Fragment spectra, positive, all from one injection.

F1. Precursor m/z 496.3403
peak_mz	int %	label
104.1079	26	C5H14NO+
105.1119	8
184.0747	68
313.2740	9	C19H37O3+
328.1663	5
357.9177	4
372.9431	4
406.8603	6
429.4717	6
435.8457	5
460.8108	4
465.1721	5
478.3308	8	C24H49NO6P+
496.3389	100	precursor
Fragments are those of a lysophosphatidylcholine. Mass fits LPC 16:0, C24H50NO7P, as [M+H]+. Retention time: 7.3 min.

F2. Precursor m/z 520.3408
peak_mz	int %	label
104.1061	17	C5H14NO+
124.9994	4	C2H6O4P+
184.0731	47	C5H15NO4P+
185.0725	4
258.1108	3
502.3288	4	C26H49NO6P+
520.3417	100	precursor
Level 3: LPC 18:2 | C26H50NO7P | [M+H]+. Double-bond position and branching are not determined. Retention time: 7.0 min.

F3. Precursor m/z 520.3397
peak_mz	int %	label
86.0957	2	C5H12N+
104.1070	22	C5H14NO+
124.9982	5	C2H6O4P+
184.0463	3
184.0733	48	C5H15NO4P+
185.0771	3
337.2703	5	C21H37O3+
343.3158	2
450.8206	2
498.5008	4
502.3262	4	C26H49NO6P+
520.3411	100	precursor
[M+H]+ of LPC 18:2, C26H50NO7P (rule-based lipid annotation). The chain is known only by its carbons and double bonds. Retention time: 7.0 min.

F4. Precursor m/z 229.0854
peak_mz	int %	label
152.0651	4
159.0427	5	C10H7O2+
160.0552	3
175.0390	20	C10H7O3+
177.0491	4
186.0673	6
187.0403	13	C11H7O3+
189.0430	4
201.0579	3
208.0589	4
208.8378	3
213.0563	10	C13H9O3+
214.0581	4
229.0845	100	precursor
Composition C14H13O3+; not identified further. Retention time: 7.5 min.

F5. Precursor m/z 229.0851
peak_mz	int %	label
155.0947	2
159.0437	3	C10H7O2+
170.0751	2
175.0389	14	C10H7O3+
176.0406	3
183.0824	2
187.0419	4
197.0590	3	C13H9O2+
201.0541	2	C12H9O3+
201.0869	2
211.0788	2
213.0535	3	C13H9O3+
214.0609	4
229.0854	100	precursor
Composition C14H13O3+; not identified further. Retention time: 7.1 min.

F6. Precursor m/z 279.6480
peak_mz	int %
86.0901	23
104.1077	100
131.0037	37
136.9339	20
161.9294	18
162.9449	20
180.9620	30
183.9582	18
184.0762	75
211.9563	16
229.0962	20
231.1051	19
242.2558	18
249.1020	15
Unknown. Retention time: 7.0 min.

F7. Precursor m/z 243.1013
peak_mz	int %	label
121.0662	9
131.0480	27	C9H7O+
159.0508	8
169.1042	11
175.0362	22
177.0564	24
189.0556	65	C11H9O3+
196.0889	8
201.0508	8
213.0529	26	C13H9O3+
219.9983	11
232.9496	8
239.9370	9
243.1021	100	precursor
Composition C15H15O3+; not identified further. Class: Coumarins and derivatives. Retention time: 7.0 min.

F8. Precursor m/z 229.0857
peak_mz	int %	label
83.0776	4
128.0647	4
129.0678	4
131.0491	5	C9H7O+
142.9652	3
175.0388	35	C10H7O3+
187.0338	5
187.0689	6
200.0560	4
213.0544	4	C13H9O3+
213.9464	4
214.0616	4
219.1773	3
229.0864	100	precursor
Composition C14H13O3+; not identified further. Class: Coumarins and derivatives. Retention time: 7.5 min.
Candidates, with the chance of each: Marmesin, CC(C)(O)C1Cc2cc3ccc(=O)oc3cc2O1 as [M+H-H2O]+ 0.10 | O=c1oc2ccccc2c2c1OCCC=CC2 as [M+H]+ 0.09 | 2-prop-1-en-2-yl-2,3-dihydrofuro[2,3-g]chromen-6-one, C=C(C)C1Cc2cc3oc(=O)ccc3cc2O1 as [M+H]+ 0.07 | O=c1oc2ccccc2c2c1CC=CCCO2 as [M+H]+ 0.04 | other 0.70

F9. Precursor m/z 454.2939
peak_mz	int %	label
198.0572	4
216.0642	5
282.2805	9	C18H36NO+
283.2783	4
312.2875	4	C19H38NO2+
313.2366	12	C18H33O4+
313.2737	69	C19H37O3+
314.2769	22
334.8860	4
386.9046	4
388.8850	4
393.2411	11	C19H38O6P+
436.2810	20	C21H43NO6P+
454.2940	100	precursor
[M+H]+ of LPE 16:0, C21H44NO7P (rule-based lipid annotation). Retention time: 7.2 min.

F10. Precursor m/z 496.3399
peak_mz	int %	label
104.1075	20	C5H14NO+
124.9996	3	C2H6O4P+
184.0732	55	C5H15NO4P+
185.0793	3
313.2738	3	C19H37O3+
478.3302	4	C24H49NO6P+
496.3397	100	precursor
Level 3: LPC 16:0 | C24H50NO7P | [M+H]+. Retention time: 7.3 min.

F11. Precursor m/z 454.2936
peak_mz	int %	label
155.0115	9
313.1765	9	C13H30O6P+
313.2715	73	C19H37O3+
367.1819	9
370.8808	16
377.2702	8
377.8757	9
380.0103	9
388.8827	20
398.8561	11
429.8453	12
436.2803	16	C21H43NO6P+
437.2749	12
454.2907	100	precursor
lysophosphatidylethanolamine; LPE 16:0; C21H44NO7P; [M+H]+. Retention time: 7.2 min.

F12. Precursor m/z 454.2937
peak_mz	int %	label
81.0672	8
155.0095	7	C3H8O5P+
216.0612	8	C5H15NO6P+
229.0869	7
282.2790	23	C18H36NO+
313.2751	100	C19H37O3+
314.2776	18
367.1771	7
388.9063	9
393.2396	7	C19H38O6P+
424.2802	7	C20H43NO6P+
436.2343	8
436.2817	15	C21H43NO6P+
454.2889	59	precursor
Fragments are those of a lysophosphatidylethanolamine. Mass fits LPE 16:0, C21H44NO7P, as [M+H]+. Branching and the place of the chain on the backbone are not determined. Retention time: 7.2 min.

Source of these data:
Source: Citrus sinensis
Acquired on: maXis 4G
Study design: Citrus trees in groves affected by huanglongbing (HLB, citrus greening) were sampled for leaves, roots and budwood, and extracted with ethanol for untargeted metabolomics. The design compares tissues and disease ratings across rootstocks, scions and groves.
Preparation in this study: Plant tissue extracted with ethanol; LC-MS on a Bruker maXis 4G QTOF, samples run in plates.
Sample metadata: genotype: rootstock: Sour Orange; strain: Parson Brown; material: Budwood; health: Survivor; hlb disease rating: 1.5
Data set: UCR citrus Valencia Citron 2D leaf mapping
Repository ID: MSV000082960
